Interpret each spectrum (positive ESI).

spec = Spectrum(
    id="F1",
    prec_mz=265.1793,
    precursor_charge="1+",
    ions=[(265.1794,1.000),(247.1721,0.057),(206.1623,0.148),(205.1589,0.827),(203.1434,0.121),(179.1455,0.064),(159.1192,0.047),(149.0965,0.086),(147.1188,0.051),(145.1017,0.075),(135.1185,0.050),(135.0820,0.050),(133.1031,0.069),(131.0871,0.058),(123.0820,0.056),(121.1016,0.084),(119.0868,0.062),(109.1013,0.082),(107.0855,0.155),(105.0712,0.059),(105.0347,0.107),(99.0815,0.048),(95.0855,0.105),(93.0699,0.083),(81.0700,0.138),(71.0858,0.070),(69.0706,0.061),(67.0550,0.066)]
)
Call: Ion formula C16H25O3+; adduct and structure open. Elutes at 222 s.
Peaks:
265.1794 = C16H25O3+ (precursor)
205.1589 = C14H21O+ (C2H4O2 lost)
203.1434 = C14H19O+ (C2H6O2 lost)
149.0965 = C10H13O+ (C6H12O2 lost)
145.1017 = C11H13+ (C5H12O3 lost)
121.1016 = C9H13+ (C7H12O3 lost)
109.1013 = C8H13+ (C8H12O3 lost)
107.0855 = C8H11+ (C8H14O3 lost)
105.0347 = C7H5O+ (C9H20O2 lost)
99.0815 = C6H11O+ (C10H14O2 lost)
95.0855 = C7H11+ (C9H14O3 lost)
93.0699 = C7H9+ (C9H16O3 lost)
81.0700 = C6H9+ (C10H16O3 lost)
71.0858 = C5H11+ (C11H14O3 lost)
69.0706 = C5H9+ (C11H16O3 lost)
67.0550 = C5H7+ (C11H18O3 lost)

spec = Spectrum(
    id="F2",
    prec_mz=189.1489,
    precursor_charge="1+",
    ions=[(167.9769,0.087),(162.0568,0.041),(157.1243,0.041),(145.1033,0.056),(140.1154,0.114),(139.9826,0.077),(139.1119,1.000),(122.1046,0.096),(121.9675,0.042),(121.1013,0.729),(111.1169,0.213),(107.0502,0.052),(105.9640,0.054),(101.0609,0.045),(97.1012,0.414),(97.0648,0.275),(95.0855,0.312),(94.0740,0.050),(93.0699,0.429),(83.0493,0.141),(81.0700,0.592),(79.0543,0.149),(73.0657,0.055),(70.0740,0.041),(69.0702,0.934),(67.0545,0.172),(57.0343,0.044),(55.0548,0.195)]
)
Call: Level 3: related to the [M+H]+ ion of 10-Methoxy-10-oxodecanoic acid, COC(=O)CCCCCCCCC(=O)O, with -CO (-27.9949 Da). Formula C10H20O3, [M+H]+. The scaffold is a hypothesis. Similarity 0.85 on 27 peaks. Elutes at 224 s.
Peaks:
139.1119 = C9H15O+ (CH6O2 lost)
121.1013 = C9H13+ (CH8O3 lost)
111.1169 = C8H15+ (C2H6O3 lost)
97.1012 = C7H13+ (C3H8O3 lost)
97.0648 = C6H9O+ (C4H12O2 lost)
95.0855 = C7H11+ (C3H10O3 lost)
93.0699 = C7H9+ (C3H12O3 lost)
83.0493 = C5H7O+ (C5H14O2 lost)
81.0700 = C6H9+ (C4H12O3 lost)
79.0543 = C6H7+ (C4H14O3 lost)
73.0657 = C4H9O+ (C6H12O2 lost)
69.0702 = C5H9+ (C5H12O3 lost)
67.0545 = C5H7+ (C5H14O3 lost)
57.0343 = C3H5O+ (C7H16O2 lost)
55.0548 = C4H7+ (C6H14O3 lost)

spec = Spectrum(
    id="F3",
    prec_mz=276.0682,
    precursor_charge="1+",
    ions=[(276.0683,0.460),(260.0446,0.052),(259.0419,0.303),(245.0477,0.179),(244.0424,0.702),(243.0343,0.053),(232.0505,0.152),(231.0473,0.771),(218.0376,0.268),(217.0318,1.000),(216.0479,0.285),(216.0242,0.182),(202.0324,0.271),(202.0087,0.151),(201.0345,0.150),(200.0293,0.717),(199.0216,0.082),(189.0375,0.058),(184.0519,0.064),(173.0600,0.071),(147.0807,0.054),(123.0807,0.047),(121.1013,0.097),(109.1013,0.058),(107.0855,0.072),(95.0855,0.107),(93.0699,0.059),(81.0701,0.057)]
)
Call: Ion formula C14H14NO3S+; adduct and structure open. Elutes at 224 s.
Peaks:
276.0683 = C14H14NO3S+ (precursor)
259.0419 = C14H11O3S+ (NH3 lost)
244.0424 = C13H10NO2S+ (CH4O lost)
231.0473 = C13H11O2S+ (CH3NO lost)
217.0318 = C12H9O2S+ (C2H5NO lost)
216.0479 = C12H10NOS+ (C2H4O2 lost)
216.0242 = C12H8O2S+•
202.0324 = C11H8NOS+ (C3H6O2 lost)
202.0087 = C11H6O2S+•
200.0293 = C12H8OS+•
199.0216 = C12H7OS+ (C2H7NO2 lost)
189.0375 = C11H9OS+ (C3H5NO2 lost)
173.0600 = C11H9O2+ (C3H5NOS lost)
147.0807 = C10H11O+ (C4H3NO2S lost)
123.0807 = C8H11O+ (C6H3NO2S lost)
107.0855 = C8H11+ (C6H3NO3S lost)
93.0699 = C7H9+ (C7H5NO3S lost)
81.0701 = C6H9+ (C8H5NO3S lost)

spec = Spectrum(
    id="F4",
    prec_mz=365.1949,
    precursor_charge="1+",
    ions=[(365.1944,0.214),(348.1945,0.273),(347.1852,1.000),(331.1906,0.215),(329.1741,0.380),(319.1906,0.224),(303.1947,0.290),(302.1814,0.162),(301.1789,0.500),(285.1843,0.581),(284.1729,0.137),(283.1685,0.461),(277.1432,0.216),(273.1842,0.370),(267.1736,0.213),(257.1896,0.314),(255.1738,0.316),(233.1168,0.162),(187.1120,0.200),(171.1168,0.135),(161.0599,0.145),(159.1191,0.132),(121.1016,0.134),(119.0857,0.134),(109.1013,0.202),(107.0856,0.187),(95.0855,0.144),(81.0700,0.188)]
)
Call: Likely formula C20H28O6 ([M+H]+, ion C20H29O6+). Elutes at 229 s.
Peaks:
365.1944 = C20H29O6+ (precursor)
348.1945 = C20H28O5+•
347.1852 = C20H27O5+ (H2O lost)
329.1741 = C20H25O4+ (2 H2O lost)
319.1906 = C19H27O4+ (CH2O2 lost)
303.1947 = C19H27O3+ (CH2O3 lost)
301.1789 = C19H25O3+ (CH2O2 + H2O lost)
285.1843 = C19H25O2+ (CH4O4 lost)
283.1685 = C19H23O2+ (CH6O4 lost)
277.1432 = C16H21O4+ (C4H8O2 lost)
273.1842 = C18H25O2+ (C2H4O4 lost)
267.1736 = C19H23O+ (CH6O5 lost)
257.1896 = C18H25O+ (C2H4O5 lost)
255.1738 = C18H23O+ (C2H6O5 lost)
233.1168 = C14H17O3+ (C6H12O3 lost)
187.1120 = C13H15O+ (C7H14O5 lost)
171.1168 = C13H15+ (C7H14O6 lost)
161.0599 = C10H9O2+
121.1016 = C9H13+
119.0857 = C9H11+
109.1013 = C8H13+
107.0856 = C8H11+
95.0855 = C7H11+
81.0700 = C6H9+

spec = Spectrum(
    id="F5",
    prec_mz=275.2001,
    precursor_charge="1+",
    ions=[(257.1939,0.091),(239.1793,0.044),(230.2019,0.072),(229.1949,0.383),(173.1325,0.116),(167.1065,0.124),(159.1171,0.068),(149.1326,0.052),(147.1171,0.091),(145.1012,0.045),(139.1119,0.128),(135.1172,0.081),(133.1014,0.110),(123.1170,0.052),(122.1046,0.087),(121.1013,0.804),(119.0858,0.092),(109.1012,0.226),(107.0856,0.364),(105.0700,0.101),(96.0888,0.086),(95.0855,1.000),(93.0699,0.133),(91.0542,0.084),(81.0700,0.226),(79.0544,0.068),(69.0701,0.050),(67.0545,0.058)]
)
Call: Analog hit: 7-ethenyl-1,4a,7-trimethyl-3,4,4b,5,6,9,10,10a-octahydro-2H-phenanthrene-1-carboxylic acid | C=CC1(C)C=C2CCC3C(C)(C(=O)O)CCCC3(C)C2CC1 | [M+H]+ | delta -28.0313 | -C2H4. That gives C18H26O2 ([M+H]+). The formula is firmer than the structure. Elutes at 233 s.
Peaks:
239.1793 = C18H23+ (2 H2O lost)
229.1949 = C17H25+ (CH2O2 lost)
173.1325 = C13H17+ (C5H10O2 lost)
167.1065 = C10H15O2+ (C8H12 lost)
159.1171 = C12H15+ (C6H12O2 lost)
149.1326 = C11H17+ (C7H10O2 lost)
147.1171 = C11H15+ (C7H12O2 lost)
145.1012 = C11H13+ (C7H14O2 lost)
139.1119 = C9H15O+ (C9H12O lost)
135.1172 = C10H15+ (C8H12O2 lost)
133.1014 = C10H13+ (C8H14O2 lost)
123.1170 = C9H15+ (C9H12O2 lost)
121.1013 = C9H13+ (C9H14O2 lost)
119.0858 = C9H11+ (C9H16O2 lost)
109.1012 = C8H13+ (C10H14O2 lost)
107.0856 = C8H11+ (C10H16O2 lost)
105.0700 = C8H9+ (C10H18O2 lost)
95.0855 = C7H11+ (C11H16O2 lost)
93.0699 = C7H9+ (C11H18O2 lost)
91.0542 = C7H7+ (C11H20O2 lost)
81.0700 = C6H9+ (C12H18O2 lost)
79.0544 = C6H7+ (C12H20O2 lost)
69.0701 = C5H9+
67.0545 = C5H7+

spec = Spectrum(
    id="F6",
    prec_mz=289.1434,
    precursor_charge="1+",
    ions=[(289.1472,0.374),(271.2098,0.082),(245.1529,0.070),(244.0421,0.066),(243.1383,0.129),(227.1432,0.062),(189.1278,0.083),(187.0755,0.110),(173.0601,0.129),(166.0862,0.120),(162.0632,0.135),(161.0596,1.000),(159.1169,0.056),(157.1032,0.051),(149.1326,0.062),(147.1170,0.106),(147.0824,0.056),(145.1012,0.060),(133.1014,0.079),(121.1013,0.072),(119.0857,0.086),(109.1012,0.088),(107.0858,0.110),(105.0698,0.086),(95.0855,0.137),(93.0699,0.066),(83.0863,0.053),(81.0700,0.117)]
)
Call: Likely formula C17H20O4 ([M+H]+, ion C17H21O4+). Class: Prenol lipids. Elutes at 234 s.
Chance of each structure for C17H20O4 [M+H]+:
CC1(C(=O)O)CCCC2(C)c3ccc(O)cc3C(=O)CC12: 44%
none of these: 56%
Peaks:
245.1529 = C16H21O2+ (CO2 lost)
243.1383 = C16H19O2+ (CH2O2 lost)
227.1432 = C16H19O+ (CH2O3 lost)
189.1278 = C13H17O+ (C4H4O3 lost)
187.0755 = C12H11O2+ (C5H10O2 lost)
173.0601 = C11H9O2+ (C6H12O2 lost)
161.0596 = C10H9O2+ (C7H12O2 lost)
159.1169 = C12H15+ (C5H6O4 lost)
149.1326 = C11H17+ (C6H4O4 lost)
147.1170 = C11H15+ (C6H6O4 lost)
145.1012 = C11H13+ (C6H8O4 lost)
133.1014 = C10H13+ (C7H8O4 lost)
121.1013 = C9H13+ (C8H8O4 lost)
119.0857 = C9H11+ (C8H10O4 lost)
109.1012 = C8H13+ (C9H8O4 lost)
107.0858 = C8H11+ (C9H10O4 lost)
105.0698 = C8H9+ (C9H12O4 lost)
95.0855 = C7H11+ (C10H10O4 lost)
93.0699 = C7H9+ (C10H12O4 lost)
83.0863 = C6H11+
81.0700 = C6H9+

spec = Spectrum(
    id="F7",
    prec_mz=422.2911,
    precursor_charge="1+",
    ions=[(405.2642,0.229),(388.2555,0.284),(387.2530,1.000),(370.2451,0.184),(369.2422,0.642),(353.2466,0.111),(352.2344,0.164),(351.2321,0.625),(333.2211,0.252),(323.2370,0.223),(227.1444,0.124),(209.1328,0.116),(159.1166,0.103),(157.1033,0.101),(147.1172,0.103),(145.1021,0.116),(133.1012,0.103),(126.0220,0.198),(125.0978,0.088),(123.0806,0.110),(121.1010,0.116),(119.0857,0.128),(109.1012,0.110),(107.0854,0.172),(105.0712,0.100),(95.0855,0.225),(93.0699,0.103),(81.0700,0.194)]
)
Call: Ion formula C24H40NO5+; adduct and structure open. Class: Steroids and steroid derivatives. Elutes at 234 s.
Peaks:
405.2642 = C24H37O5+ (NH3 lost)
387.2530 = C24H35O4+ (H2O + NH3 lost)
369.2422 = C24H33O3+ (2 H2O + NH3 lost)
351.2321 = C24H31O2+ (H9NO3 lost)
333.2211 = C24H29O+ (H11NO4 lost)
323.2370 = C23H31O+ (CH9NO4 lost)
227.1444 = C16H19O+ (C8H21NO4 lost)
209.1328 = C16H17+
159.1166 = C12H15+
147.1172 = C11H15+
145.1021 = C11H13+
133.1012 = C10H13+
123.0806 = C8H11O+
121.1010 = C9H13+
119.0857 = C9H11+
109.1012 = C8H13+
107.0854 = C8H11+
95.0855 = C7H11+
93.0699 = C7H9+
81.0700 = C6H9+

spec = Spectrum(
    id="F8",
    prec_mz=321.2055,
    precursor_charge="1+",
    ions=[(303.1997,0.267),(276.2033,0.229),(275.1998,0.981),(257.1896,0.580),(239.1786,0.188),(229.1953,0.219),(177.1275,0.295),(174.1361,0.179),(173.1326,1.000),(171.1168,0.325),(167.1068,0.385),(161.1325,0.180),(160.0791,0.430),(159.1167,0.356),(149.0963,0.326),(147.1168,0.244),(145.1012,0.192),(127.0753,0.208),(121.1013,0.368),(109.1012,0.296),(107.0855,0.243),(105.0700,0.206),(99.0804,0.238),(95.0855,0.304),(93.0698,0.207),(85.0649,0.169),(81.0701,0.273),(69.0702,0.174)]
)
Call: No confident match or formula. Elutes at 240 s.

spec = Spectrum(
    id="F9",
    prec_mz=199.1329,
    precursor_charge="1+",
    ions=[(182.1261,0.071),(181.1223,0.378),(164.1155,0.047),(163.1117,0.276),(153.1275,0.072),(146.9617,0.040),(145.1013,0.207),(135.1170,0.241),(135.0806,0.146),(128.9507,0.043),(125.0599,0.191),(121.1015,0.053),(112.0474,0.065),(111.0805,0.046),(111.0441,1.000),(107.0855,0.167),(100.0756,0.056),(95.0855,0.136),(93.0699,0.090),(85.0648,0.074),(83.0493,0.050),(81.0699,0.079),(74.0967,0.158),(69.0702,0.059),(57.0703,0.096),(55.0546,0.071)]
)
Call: Ion formula C11H19O3+; adduct and structure open. Elutes at 246 s.
Peaks:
181.1223 = C11H17O2+ (H2O lost)
163.1117 = C11H15O+ (2 H2O lost)
153.1275 = C10H17O+ (CH2O2 lost)
145.1013 = C11H13+ (3 H2O lost)
135.1170 = C10H15+ (CH2O2 + H2O lost)
135.0806 = C9H11O+ (C2H8O2 lost)
125.0599 = C7H9O2+ (C4H10O lost)
121.1015 = C9H13+ (C2H6O3 lost)
111.0805 = C7H11O+ (C4H8O2 lost)
111.0441 = C6H7O2+ (C5H12O lost)
107.0855 = C8H11+ (C3H8O3 lost)
95.0855 = C7H11+ (C4H8O3 lost)
93.0699 = C7H9+ (C4H10O3 lost)
85.0648 = C5H9O+ (C6H10O2 lost)
83.0493 = C5H7O+ (C6H12O2 lost)
81.0699 = C6H9+ (C5H10O3 lost)
69.0702 = C5H9+ (C6H10O3 lost)
57.0703 = C4H9+ (C7H10O3 lost)
55.0546 = C4H7+ (C7H12O3 lost)

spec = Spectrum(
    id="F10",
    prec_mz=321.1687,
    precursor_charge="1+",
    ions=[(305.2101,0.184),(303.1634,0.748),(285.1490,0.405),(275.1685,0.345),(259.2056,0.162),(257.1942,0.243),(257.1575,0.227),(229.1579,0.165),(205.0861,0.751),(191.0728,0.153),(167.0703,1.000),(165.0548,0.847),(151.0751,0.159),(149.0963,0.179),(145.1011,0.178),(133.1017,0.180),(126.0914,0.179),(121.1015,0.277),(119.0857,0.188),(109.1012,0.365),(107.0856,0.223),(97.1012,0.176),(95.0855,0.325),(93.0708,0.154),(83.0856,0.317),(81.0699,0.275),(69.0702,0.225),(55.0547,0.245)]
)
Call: Ion formula C18H25O5+; adduct and structure open. Elutes at 258 s.
Peaks:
285.1490 = C18H21O3+ (2 H2O lost)
229.1579 = C16H21O+ (C2H4O4 lost)
205.0861 = C12H13O3+ (C6H12O2 lost)
167.0703 = C9H11O3+ (C9H14O2 lost)
165.0548 = C9H9O3+ (C9H16O2 lost)
151.0751 = C9H11O2+ (C9H14O3 lost)
149.0963 = C10H13O+ (C8H12O4 lost)
145.1011 = C11H13+ (C7H12O5 lost)
133.1017 = C10H13+ (C8H12O5 lost)
121.1015 = C9H13+
119.0857 = C9H11+
109.1012 = C8H13+
107.0856 = C8H11+
97.1012 = C7H13+
95.0855 = C7H11+
93.0708 = C7H9+
83.0856 = C6H11+
81.0699 = C6H9+
69.0702 = C5H9+
55.0547 = C4H7+

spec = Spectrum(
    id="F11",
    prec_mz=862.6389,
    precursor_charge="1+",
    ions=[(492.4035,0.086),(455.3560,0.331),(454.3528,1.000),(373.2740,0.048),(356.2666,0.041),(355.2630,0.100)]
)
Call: Not annotated. Elutes at 261 s.

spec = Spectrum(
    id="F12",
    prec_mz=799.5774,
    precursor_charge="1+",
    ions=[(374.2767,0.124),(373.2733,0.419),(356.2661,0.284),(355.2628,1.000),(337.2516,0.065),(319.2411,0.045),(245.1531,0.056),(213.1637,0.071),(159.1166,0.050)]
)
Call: Not annotated. Elutes at 262 s.

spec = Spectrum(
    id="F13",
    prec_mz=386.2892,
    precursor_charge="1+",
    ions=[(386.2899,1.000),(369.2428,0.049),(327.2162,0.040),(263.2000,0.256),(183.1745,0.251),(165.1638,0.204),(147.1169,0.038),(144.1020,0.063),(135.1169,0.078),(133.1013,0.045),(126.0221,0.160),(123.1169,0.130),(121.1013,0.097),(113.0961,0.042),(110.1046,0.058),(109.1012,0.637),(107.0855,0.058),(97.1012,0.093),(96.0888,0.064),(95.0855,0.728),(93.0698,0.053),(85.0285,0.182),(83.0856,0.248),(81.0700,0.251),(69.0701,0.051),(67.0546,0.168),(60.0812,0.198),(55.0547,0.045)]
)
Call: Ion formula C21H40NO5+; adduct and structure open. Elutes at 268 s.
Peaks:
386.2899 = C21H40NO5+ (precursor)
327.2162 = C18H31O5+ (C3H9N lost)
183.1745 = C12H23O+
165.1638 = C12H21+
147.1169 = C11H15+
144.1020 = C7H14NO2+
135.1169 = C10H15+
133.1013 = C10H13+
123.1169 = C9H15+
121.1013 = C9H13+
113.0961 = C7H13O+
109.1012 = C8H13+
107.0855 = C8H11+
97.1012 = C7H13+
95.0855 = C7H11+
93.0698 = C7H9+
85.0285 = C4H5O2+
83.0856 = C6H11+
81.0700 = C6H9+
69.0701 = C5H9+
67.0546 = C5H7+
60.0812 = C3H10N+
55.0547 = C4H7+

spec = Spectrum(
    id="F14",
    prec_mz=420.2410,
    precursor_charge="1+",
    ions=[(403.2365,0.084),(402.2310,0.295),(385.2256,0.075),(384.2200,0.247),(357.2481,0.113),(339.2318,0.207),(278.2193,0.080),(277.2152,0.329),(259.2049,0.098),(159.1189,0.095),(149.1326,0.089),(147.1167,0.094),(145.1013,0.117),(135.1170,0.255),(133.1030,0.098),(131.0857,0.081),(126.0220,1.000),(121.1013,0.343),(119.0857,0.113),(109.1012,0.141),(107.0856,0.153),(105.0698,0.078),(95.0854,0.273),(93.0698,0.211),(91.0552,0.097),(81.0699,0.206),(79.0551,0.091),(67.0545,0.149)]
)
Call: Likely formula C20H37NO6S ([M+H]+, ion C20H38NO6S+). Elutes at 271 s.
Peaks:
402.2310 = C20H36NO5S+ (H2O lost)
384.2200 = C20H34NO4S+ (2 H2O lost)
277.2152 = C18H29O2+ (C2H9NO4S lost)
259.2049 = C18H27O+ (C2H11NO5S lost)
149.1326 = C11H17+
147.1167 = C11H15+
145.1013 = C11H13+
135.1170 = C10H15+
131.0857 = C10H11+
126.0220 = C2H8NO3S+
121.1013 = C9H13+
119.0857 = C9H11+
109.1012 = C8H13+
107.0856 = C8H11+
105.0698 = C8H9+
95.0854 = C7H11+
93.0698 = C7H9+
91.0552 = C7H7+
81.0699 = C6H9+
79.0551 = C6H7+
67.0545 = C5H7+

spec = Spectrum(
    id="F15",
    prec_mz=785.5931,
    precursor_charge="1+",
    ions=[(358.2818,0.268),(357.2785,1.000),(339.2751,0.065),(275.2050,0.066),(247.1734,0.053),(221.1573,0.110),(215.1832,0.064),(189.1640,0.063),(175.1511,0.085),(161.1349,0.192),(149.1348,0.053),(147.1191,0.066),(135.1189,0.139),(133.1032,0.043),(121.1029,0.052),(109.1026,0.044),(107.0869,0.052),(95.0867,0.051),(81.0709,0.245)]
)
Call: [2M+H]+ of ChenoDeoxyCholic acid (C24H40O4); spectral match. CC(CCC(=O)O)C1CCC2C3C(O)CC4CC(O)CCC4(C)C3CCC12C Could also be Deoxycholic acid (CC(CCC(=O)O)C1CCC2C3CCC4CC(O)CCC4(C)C3CC(O)C12C). Belongs to Lipids and lipid-like molecules > Steroids and steroid derivatives. Elutes at 272 s.
Peaks:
357.2785 = C24H37O2+
189.1640 = C14H21+
95.0867 = C7H11+
81.0709 = C6H9+

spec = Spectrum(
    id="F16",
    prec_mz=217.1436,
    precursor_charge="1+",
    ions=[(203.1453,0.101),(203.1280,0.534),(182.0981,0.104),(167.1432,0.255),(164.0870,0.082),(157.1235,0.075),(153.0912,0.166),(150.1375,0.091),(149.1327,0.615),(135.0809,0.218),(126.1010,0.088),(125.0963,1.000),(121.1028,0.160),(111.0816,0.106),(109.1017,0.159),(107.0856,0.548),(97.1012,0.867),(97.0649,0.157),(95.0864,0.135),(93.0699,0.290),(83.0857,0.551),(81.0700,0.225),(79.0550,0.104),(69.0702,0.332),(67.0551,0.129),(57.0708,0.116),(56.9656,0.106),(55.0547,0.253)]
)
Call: Likely formula C11H20O4 ([M+H]+, ion C11H21O4+). Elutes at 279 s.
Peaks:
203.1280 = C10H19O4+ (CH2 lost)
157.1235 = C9H17O2+ (C2H4O2 lost)
153.0912 = C9H13O2+ (C2H8O2 lost)
135.0809 = C9H11O+ (C2H10O3 lost)
125.0963 = C8H13O+ (C3H8O3 lost)
111.0816 = C7H11O+ (C4H10O3 lost)
109.1017 = C8H13+ (C3H8O4 lost)
107.0856 = C8H11+ (C3H10O4 lost)
97.1012 = C7H13+ (C4H8O4 lost)
97.0649 = C6H9O+ (C5H12O3 lost)
95.0864 = C7H11+ (C4H10O4 lost)
93.0699 = C7H9+ (C4H12O4 lost)
83.0857 = C6H11+ (C5H10O4 lost)
81.0700 = C6H9+ (C5H12O4 lost)
79.0550 = C6H7+ (C5H14O4 lost)
69.0702 = C5H9+ (C6H12O4 lost)
67.0551 = C5H7+ (C6H14O4 lost)
57.0708 = C4H9+ (C7H12O4 lost)
55.0547 = C4H7+ (C7H14O4 lost)

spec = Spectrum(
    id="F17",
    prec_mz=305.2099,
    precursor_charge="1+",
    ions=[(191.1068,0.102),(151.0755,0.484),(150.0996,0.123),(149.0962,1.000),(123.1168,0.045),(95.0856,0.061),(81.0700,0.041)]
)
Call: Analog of 5'-Carboxy-alpha-chromanol (Cc1c(C)c2c(c(C)c1O)CCC(C)(CCCC(C)C(=O)O)O2); mass difference -15.9949, -O. So [M+H]+ of C19H28O3. The scaffold is a hypothesis. Elutes at 281 s.
Peaks:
149.0962 = C10H13O+ (C9H16O2 lost)
123.1168 = C9H15+ (C10H14O3 lost)
95.0856 = C7H11+
81.0700 = C6H9+

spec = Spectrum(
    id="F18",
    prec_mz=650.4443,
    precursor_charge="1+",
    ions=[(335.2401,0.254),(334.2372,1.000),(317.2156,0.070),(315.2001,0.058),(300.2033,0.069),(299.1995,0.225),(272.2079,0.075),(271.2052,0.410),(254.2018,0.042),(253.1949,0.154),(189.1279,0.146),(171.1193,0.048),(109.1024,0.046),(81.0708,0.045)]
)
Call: Not annotated. Elutes at 282 s.

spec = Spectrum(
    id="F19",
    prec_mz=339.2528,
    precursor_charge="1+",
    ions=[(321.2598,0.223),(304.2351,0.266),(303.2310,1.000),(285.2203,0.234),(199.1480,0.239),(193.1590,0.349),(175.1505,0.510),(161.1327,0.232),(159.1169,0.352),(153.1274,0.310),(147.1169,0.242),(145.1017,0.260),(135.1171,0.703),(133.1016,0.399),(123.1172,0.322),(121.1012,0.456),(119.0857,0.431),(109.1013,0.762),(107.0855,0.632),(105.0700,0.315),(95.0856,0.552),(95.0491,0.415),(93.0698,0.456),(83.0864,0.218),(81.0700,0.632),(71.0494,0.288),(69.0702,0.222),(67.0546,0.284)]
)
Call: Likely formula C20H34O4 ([M+H]+, ion C20H35O4+). Elutes at 289 s.
Peaks:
303.2310 = C20H31O2+ (2 H2O lost)
285.2203 = C20H29O+ (3 H2O lost)
193.1590 = C13H21O+ (C7H14O3 lost)
161.1327 = C12H17+ (C8H18O4 lost)
159.1169 = C12H15+ (C8H20O4 lost)
153.1274 = C10H17O+ (C10H18O3 lost)
147.1169 = C11H15+ (C9H20O4 lost)
145.1017 = C11H13+ (C9H22O4 lost)
135.1171 = C10H15+
133.1016 = C10H13+
123.1172 = C9H15+
121.1012 = C9H13+
119.0857 = C9H11+
109.1013 = C8H13+
107.0855 = C8H11+
105.0700 = C8H9+
95.0856 = C7H11+
95.0491 = C6H7O+
93.0698 = C7H9+
83.0864 = C6H11+
81.0700 = C6H9+
71.0494 = C4H7O+
69.0702 = C5H9+
67.0546 = C5H7+

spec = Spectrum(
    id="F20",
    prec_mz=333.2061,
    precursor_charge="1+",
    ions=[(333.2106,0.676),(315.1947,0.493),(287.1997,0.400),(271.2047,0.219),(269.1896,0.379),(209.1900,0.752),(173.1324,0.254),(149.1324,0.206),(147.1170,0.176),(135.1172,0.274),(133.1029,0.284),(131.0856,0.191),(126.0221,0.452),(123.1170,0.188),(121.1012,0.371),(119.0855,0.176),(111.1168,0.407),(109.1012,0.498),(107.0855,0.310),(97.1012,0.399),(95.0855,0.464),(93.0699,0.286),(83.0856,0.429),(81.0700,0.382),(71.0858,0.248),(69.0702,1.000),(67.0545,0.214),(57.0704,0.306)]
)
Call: Unknown. Elutes at 294 s.

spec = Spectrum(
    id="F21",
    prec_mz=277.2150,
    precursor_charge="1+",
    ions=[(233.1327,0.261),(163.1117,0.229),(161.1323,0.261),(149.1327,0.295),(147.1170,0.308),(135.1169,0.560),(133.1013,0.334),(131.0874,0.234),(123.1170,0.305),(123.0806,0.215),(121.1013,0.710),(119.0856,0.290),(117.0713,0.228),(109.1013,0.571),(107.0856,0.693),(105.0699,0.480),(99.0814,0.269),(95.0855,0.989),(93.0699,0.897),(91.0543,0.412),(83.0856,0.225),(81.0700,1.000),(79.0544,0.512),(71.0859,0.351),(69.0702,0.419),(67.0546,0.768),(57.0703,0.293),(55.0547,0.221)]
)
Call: Unassigned. Elutes at 296 s.

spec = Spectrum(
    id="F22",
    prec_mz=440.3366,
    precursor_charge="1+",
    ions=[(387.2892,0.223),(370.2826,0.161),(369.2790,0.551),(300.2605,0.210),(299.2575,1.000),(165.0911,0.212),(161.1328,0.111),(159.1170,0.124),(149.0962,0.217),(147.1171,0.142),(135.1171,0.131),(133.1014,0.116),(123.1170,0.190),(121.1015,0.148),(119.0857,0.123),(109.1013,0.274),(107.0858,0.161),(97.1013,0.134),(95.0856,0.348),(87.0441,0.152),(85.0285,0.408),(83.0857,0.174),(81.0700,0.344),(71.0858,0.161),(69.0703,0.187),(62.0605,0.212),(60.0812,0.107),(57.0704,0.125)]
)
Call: Fragments are those of a acylcarnitine. Mass fits CAR 18:2;O, C25H45NO5, as [M+H]+. Elutes at 300 s.
Peaks:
387.2892 = C25H39O3+ (2 H2O + NH3 lost)
369.2790 = C25H37O2+ (H9NO3 lost)
299.2575 = C18H35O3+ (C7H11NO2 lost)
165.0911 = C10H13O2+
161.1328 = C12H17+
159.1170 = C12H15+
149.0962 = C10H13O+
147.1171 = C11H15+
135.1171 = C10H15+
133.1014 = C10H13+
123.1170 = C9H15+
121.1015 = C9H13+
119.0857 = C9H11+
109.1013 = C8H13+
107.0858 = C8H11+
97.1013 = C7H13+
95.0856 = C7H11+
87.0441 = C4H7O2+
85.0285 = C4H5O2+
83.0857 = C6H11+
81.0700 = C6H9+
71.0858 = C5H11+
69.0703 = C5H9+
62.0605 = C2H8NO+
60.0812 = C3H10N+
57.0704 = C4H9+

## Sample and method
Organism: Mus musculus
Mass spectrometer: Q-Exactive
Preparation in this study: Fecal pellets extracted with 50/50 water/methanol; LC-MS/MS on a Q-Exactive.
This injection: dose: 4 weeks; latitude and longitude as deposited: 32.84 N, 117.26 W; treatment: intermittent hypoxia (IHH); genotype: LDLR knockout; time: collection 2; material: feces; setting: In chamber; medium: high-fat diet; cage: 10; extract: 50/50 water/methanol
Project: Mouse Fecal Metabolites
